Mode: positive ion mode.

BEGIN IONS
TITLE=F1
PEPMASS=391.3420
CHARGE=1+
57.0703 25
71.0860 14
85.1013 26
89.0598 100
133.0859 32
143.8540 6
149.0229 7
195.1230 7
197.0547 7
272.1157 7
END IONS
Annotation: Likely formula C22H46O5 ([M+H]+, ion C22H47O5+). Class: Organooxygen compounds. (p = 0.97). It comes off at 10.8 min.
Chance of each structure for C22H46O5 [M+H]+: 2-[2-[2-(2-tetradecoxyethoxy)ethoxy]ethoxy]ethanol, CCCCCCCCCCCCCCOCCOCCOCCOCCO (53%); something else (47%)

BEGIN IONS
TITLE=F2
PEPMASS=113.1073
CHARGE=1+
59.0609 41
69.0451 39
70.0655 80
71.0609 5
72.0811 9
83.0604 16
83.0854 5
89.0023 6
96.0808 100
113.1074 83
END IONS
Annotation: Peaks explained: 96.0808 C6H10N+, 70.0655 C4H8N+, 59.0609 C2H7N2+. Likely formula C6H12N2 ([M+H]+, ion C6H13N2+). (p = 0.96). It comes off at 11.9 min.

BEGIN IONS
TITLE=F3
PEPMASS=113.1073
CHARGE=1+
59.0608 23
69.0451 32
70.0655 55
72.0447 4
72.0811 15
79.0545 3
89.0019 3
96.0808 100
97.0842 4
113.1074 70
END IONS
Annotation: Fragments: 96.0808 C6H10N+, 70.0655 C4H8N+. Likely formula C6H12N2 ([M+H]+, ion C6H13N2+). (p = 0.96). It comes off at 4.0 min.

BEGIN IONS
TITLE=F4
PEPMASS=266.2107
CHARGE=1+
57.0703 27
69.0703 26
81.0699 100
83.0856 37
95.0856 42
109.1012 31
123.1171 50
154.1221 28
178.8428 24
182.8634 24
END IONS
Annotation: Ion formula C16H28NO2+; adduct and structure open. (p = 0.97). It comes off at 10.5 min.
Chance of each structure for C16H27NO2 [M+H]+: [(2E,6E)-3,7,11-trimethyldodeca-2,6,10-trienyl] carbamate, CC(C)=CCCC(C)=CCCC(C)=CCOC(N)=O (30%); something else (70%)

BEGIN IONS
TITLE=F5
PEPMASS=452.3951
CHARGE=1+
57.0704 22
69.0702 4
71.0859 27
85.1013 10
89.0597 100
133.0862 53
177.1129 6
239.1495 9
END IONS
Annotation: Likely formula C24H50O6 ([M+NH4]+, ion C24H54NO6+). Class: Organooxygen compounds. (p = 0.97). It comes off at 10.8 min.
Chance of each structure for C24H50O6 [M+NH4]+: CCCCCCCCCCCCCCOCCOCCOCCOCCOCCO (54%); something else (46%)

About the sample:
MS platform: Q Exactive
Study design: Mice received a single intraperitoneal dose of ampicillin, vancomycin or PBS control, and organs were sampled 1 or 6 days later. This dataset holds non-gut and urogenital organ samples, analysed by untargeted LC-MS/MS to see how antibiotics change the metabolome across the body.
Run type: blank
Data set: ABX 3D Mouse Plates 22-28
